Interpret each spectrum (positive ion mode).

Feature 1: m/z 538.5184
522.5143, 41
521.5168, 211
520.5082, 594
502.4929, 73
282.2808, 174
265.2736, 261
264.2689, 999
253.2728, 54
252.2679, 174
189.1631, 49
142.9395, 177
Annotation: Cer 18:1;O2/16:0, C34H67NO3, [M+H]+; ceramide by its class-specific fragments. Double-bond positions are not determined. Elutes at 13.8 min.
Peak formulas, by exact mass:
- 520.5082 = C34H66NO2+
- 282.2808 = C18H36NO+
- 264.2689 = C18H34N+
- 252.2679 = C17H34N+
- 189.1631 = C14H21+

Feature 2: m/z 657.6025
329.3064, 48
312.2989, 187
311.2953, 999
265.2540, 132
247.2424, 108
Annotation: Ion formula C40H81O6+; adduct and structure open. (p = 0.99). Elutes at 10.3 min.
Peak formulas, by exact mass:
- 329.3064 = C20H41O3+
- 311.2953 = C20H39O2+
- 265.2540 = C18H33O+
- 247.2424 = C18H31+

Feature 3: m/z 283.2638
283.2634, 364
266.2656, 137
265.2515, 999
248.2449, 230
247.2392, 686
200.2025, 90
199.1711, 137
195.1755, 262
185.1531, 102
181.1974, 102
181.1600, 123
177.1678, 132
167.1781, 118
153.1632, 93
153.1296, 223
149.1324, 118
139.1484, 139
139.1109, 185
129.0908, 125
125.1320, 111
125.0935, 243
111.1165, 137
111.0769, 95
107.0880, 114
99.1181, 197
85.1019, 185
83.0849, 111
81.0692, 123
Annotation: Ion formula C18H35O2+; adduct and structure open. (p = 1.00). Elutes at 10.5 min.
Peak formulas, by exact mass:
- 283.2634 = C18H35O2+ precursor
- 265.2515 = C18H33O+
- 199.1711 = C12H23O2+
- 195.1755 = C13H23O+
- 185.1531 = C11H21O2+
- 181.1600 = C12H21O+
- 153.1632 = C11H21+
- 149.1324 = C11H17+
- 139.1484 = C10H19+
- 139.1109 = C9H15O+
- 129.0908 = C7H13O2+
- 125.1320 = C9H17+
- 111.1165 = C8H15+
- 99.1181 = C7H15+
- 85.1019 = C6H13+
- 83.0849 = C6H11+
- 81.0692 = C6H9+

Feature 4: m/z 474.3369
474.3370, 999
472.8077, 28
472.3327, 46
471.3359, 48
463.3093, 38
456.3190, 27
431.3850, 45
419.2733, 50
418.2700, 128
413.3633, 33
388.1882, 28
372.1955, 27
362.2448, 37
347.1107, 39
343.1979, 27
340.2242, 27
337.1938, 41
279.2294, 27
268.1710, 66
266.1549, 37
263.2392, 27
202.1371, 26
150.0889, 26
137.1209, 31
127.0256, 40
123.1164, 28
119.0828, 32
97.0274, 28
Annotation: No annotation. Elutes at 12.0 min.

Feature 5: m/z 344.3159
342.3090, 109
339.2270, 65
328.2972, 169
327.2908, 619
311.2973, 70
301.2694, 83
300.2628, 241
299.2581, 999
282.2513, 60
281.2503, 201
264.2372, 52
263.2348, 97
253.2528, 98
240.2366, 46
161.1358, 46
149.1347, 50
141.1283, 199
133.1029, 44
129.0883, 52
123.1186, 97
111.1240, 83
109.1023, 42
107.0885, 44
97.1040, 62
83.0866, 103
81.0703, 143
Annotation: C20H42NO3+; most likely C20H38O3 as [M+NH4]+. No structure assigned. (p = 0.95). Elutes at 10.6 min.
Candidates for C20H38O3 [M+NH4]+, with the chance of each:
- ethyl 10-oxooctadecanoate, CCCCCCCCC(=O)CCCCCCCCC(=O)OCC 0.15
- none of these 0.85
Peak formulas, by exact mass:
- 327.2908 = C20H39O3+
- 299.2581 = C18H35O3+
- 253.2528 = C17H33O+
- 141.1283 = C9H17O+
- 109.1023 = C8H13+
- 83.0866 = C6H11+
- 81.0703 = C6H9+

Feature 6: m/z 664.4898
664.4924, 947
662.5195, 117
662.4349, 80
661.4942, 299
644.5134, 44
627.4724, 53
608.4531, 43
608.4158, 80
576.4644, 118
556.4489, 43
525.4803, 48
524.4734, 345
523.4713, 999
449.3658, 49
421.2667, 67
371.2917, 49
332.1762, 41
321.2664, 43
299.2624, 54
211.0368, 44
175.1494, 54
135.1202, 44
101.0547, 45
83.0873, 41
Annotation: Lipid: PE 30:0 (C35H70NO8P, [M+H]+). Elutes at 12.8 min.
Peak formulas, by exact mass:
- 664.4924 = C35H71NO8P+ precursor
- 576.4644 = C35H62NO5+
- 556.4489 = C32H63NO4P+
- 523.4713 = C33H63O4+
- 211.0368 = C6H12O6P+
- 175.1494 = C13H19+

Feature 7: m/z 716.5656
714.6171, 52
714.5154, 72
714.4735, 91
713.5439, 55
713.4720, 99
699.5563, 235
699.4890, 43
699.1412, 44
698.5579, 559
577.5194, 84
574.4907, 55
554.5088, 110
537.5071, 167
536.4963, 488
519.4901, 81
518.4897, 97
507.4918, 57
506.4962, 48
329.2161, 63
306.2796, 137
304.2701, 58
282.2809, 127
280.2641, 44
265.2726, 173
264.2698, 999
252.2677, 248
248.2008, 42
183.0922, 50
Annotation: C40H78NO9+; most likely C40H77NO9 as [M+H]+. No structure assigned. (p = 0.94). Elutes at 12.4 min.
Peak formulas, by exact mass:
- 698.5579 = C40H76NO8+
- 577.5194 = C37H69O4+
- 554.5088 = C38H66O2+•
- 537.5071 = C38H65O+
- 536.4963 = C38H64O+•
- 519.4901 = C38H63+
- 507.4918 = C37H63+
- 506.4962 = C33H64NO2+
- 306.2796 = C20H36NO+
- 282.2809 = C18H36NO+
- 280.2641 = C18H34NO+
- 264.2698 = C18H34N+
- 252.2677 = C17H34N+
- 248.2008 = C16H26NO+

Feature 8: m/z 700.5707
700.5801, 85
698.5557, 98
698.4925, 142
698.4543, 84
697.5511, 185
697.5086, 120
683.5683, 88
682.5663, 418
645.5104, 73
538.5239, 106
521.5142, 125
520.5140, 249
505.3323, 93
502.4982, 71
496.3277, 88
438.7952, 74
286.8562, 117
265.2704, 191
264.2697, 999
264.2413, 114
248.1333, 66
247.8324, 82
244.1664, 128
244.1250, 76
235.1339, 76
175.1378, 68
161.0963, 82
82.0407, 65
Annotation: hexosylceramide; HexCer 18:1;O2/16:0; C40H77NO8; [M+H]+. Double-bond positions are not determined. Elutes at 12.5 min.
Peak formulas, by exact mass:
- 700.5801 = C40H78NO8+ precursor
- 682.5663 = C40H76NO7+
- 538.5239 = C34H68NO3+
- 502.4982 = C34H64NO+
- 264.2697 = C18H34N+
- 235.1339 = C14H19O3+
- 161.0963 = C11H13O+

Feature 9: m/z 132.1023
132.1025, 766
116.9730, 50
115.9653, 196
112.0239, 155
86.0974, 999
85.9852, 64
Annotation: C6H14NO2+; most likely C6H13NO2 as [M+H]+. No structure assigned. (p = 0.98). Elutes at 10.8 min.
Candidates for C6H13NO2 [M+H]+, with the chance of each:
- Isoleucine, CCC(C)C(N)C(=O)O 0.30
- Leucine, CC(C)CC(N)C(=O)O 0.04
- none of these 0.66
Peak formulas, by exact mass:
- 132.1025 = C6H14NO2+ precursor
- 86.0974 = C5H12N+

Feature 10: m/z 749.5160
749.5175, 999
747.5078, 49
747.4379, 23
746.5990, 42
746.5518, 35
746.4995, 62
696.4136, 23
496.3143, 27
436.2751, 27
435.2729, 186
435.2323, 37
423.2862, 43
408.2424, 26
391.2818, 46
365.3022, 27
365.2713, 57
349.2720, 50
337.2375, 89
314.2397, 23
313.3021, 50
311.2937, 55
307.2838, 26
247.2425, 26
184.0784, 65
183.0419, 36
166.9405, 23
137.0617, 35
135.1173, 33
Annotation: No annotation. Elutes at 10.5 min.

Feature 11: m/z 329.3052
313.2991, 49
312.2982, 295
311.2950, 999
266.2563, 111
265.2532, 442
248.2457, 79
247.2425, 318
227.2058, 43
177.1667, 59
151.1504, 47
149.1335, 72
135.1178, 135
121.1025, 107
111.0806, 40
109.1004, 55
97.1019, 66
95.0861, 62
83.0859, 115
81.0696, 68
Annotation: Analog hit: Methyl 12-hydroxyoctadecanoate | CCCCCCC(O)CCCCCCCCCCC(=O)OC | [M+H]+ | delta +14.0157 | +CH2. (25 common, 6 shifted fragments) Likely C20H40O3, observed as [M+H]+. Likely change: one more CH2 (methylated form or homolog). The link is tentative. Elutes at 10.3 min.
Peak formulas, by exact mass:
- 311.2950 = C20H39O2+
- 265.2532 = C18H33O+
- 247.2425 = C18H31+
- 149.1335 = C11H17+
- 135.1178 = C10H15+
- 121.1025 = C9H13+
- 111.0806 = C7H11O+
- 109.1004 = C8H13+
- 97.1019 = C7H13+
- 95.0861 = C7H11+
- 83.0859 = C6H11+
- 81.0696 = C6H9+

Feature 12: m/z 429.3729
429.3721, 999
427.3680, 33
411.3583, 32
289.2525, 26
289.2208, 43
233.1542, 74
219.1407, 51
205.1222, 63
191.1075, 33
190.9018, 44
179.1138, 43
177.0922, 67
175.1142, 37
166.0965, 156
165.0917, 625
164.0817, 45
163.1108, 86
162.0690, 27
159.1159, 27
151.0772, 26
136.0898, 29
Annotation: Ion formula C29H49O2+; adduct and structure open. (p = 0.99). Elutes at 13.5 min.
Peak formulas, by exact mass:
- 429.3721 = C29H49O2+ precursor
- 289.2525 = C20H33O+
- 233.1542 = C15H21O2+
- 205.1222 = C13H17O2+
- 191.1075 = C12H15O2+
- 177.0922 = C11H13O2+
- 165.0917 = C10H13O2+
- 163.1108 = C11H15O+
- 159.1159 = C12H15+

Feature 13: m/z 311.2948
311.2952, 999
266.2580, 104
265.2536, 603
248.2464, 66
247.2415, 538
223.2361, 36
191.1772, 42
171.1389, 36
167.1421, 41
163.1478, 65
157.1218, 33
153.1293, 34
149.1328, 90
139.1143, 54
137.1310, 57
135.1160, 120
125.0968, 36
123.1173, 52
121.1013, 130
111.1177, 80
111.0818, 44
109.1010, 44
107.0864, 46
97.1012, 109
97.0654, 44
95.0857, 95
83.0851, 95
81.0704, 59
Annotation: Lipid FA 18:1 ethyl ester (C20H38O2, [M+H]+), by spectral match. The chain is known only by its carbons and double bonds. Possibly an in-source product of scan 11. Elutes at 10.3 min.
Peak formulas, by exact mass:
- 311.2952 = C20H39O2+ precursor
- 265.2536 = C18H33O+
- 247.2415 = C18H31+
- 171.1389 = C10H19O2+
- 167.1421 = C11H19O+
- 163.1478 = C12H19+
- 149.1328 = C11H17+
- 135.1160 = C10H15+
- 125.0968 = C8H13O+
- 123.1173 = C9H15+
- 121.1013 = C9H13+
- 111.1177 = C8H15+
- 111.0818 = C7H11O+
- 109.1010 = C8H13+
- 107.0864 = C8H11+
- 97.1012 = C7H13+
- 97.0654 = C6H9O+
- 95.0857 = C7H11+
- 83.0851 = C6H11+
- 81.0704 = C6H9+

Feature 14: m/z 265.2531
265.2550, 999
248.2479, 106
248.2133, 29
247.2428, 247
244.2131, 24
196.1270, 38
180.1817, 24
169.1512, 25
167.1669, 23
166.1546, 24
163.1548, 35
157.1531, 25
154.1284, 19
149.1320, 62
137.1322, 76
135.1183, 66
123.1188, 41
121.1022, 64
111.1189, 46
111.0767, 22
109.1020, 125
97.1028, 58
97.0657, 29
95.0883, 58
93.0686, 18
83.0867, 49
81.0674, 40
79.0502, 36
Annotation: Ion formula C18H33O+; adduct and structure open. (p = 1.00). Elutes at 10.4 min.
Peak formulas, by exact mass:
- 265.2550 = C18H33O+ precursor
- 247.2428 = C18H31+
- 149.1320 = C11H17+
- 137.1322 = C10H17+
- 121.1022 = C9H13+
- 109.1020 = C8H13+
- 97.0657 = C6H9O+
- 83.0867 = C6H11+

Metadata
Species: Mus musculus
Instrument: maXis
Preparation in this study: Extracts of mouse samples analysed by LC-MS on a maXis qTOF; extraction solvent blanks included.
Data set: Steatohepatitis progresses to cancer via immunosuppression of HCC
